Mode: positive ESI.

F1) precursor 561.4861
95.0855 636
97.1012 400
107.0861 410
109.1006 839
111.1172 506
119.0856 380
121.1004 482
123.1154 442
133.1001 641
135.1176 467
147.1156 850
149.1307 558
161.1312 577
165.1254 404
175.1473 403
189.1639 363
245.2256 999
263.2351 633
The ion is C36H65O4+. Retention 499 s.
Peak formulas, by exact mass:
- 95.0855 C7H11+
- 97.1012 C7H13+
- 107.0861 C8H11+
- 109.1006 C8H13+
- 111.1172 C8H15+
- 119.0856 C9H11+
- 121.1004 C9H13+
- 133.1001 C10H13+
- 147.1156 C11H15+
- 161.1312 C12H17+
- 175.1473 C13H19+
- 189.1639 C14H21+
- 245.2256 C18H29+
- 263.2351 C18H31O+

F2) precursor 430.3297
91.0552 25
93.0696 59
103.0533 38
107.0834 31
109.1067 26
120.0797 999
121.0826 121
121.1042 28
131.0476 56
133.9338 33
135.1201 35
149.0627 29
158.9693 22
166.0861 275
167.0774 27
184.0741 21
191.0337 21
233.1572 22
[M+H]+ of FA 18:1 amide of phenylalanine, C27H43NO3; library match, given at the level the spectrum supports. The chain is known only by its carbons and double bonds. Retention 522 s.
Peak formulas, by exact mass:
- 93.0696 C7H9+
- 103.0533 C8H7+
- 120.0797 C8H10N+
- 166.0861 C9H12NO2+

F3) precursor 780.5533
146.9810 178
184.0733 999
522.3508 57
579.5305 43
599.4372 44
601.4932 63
Ion C44H79NO8P+, likely [M+H]+ of C44H78NO8P; structure open. Retention 658 s.
Peak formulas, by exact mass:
- 579.5305 C37H71O4+

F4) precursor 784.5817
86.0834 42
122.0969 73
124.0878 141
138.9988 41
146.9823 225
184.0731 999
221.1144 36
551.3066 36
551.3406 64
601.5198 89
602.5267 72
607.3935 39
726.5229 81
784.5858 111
Ion C44H83NO8P+, likely [M+H]+ of C44H82NO8P; structure open. Retention 715 s.
Peak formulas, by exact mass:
- 122.0969 C8H12N+
- 784.5858 precursor

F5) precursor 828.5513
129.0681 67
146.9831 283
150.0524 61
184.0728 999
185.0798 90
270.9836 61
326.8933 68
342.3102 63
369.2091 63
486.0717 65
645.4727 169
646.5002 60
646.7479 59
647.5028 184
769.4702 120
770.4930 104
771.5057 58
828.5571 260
Lipid PC 40:9 (C48H78NO8P, [M+H]+); chains and positions are not fixed. Retention 795 s.
Peak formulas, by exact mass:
- 146.9831 C4H4O4P+
- 185.0798 C9H13O4+
- 647.5028 C43H67O4+
- 828.5571 precursor

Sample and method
Organism or sample type: Mus musculus
MS platform: maXis
Preparation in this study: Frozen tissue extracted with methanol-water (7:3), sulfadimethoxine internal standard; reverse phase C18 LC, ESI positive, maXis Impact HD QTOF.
Sample: method: C18 reverse phase, ESI positive, maXis Impact HD; treatment: gavage of Taurocholic acid; health: healthy; material: liver; extract: methanol-water (7:3); background: antibiotic treated (ampicillin, vancomycin, neomycin, metronidazole)
Study: Antibiotic Mice All Tissue
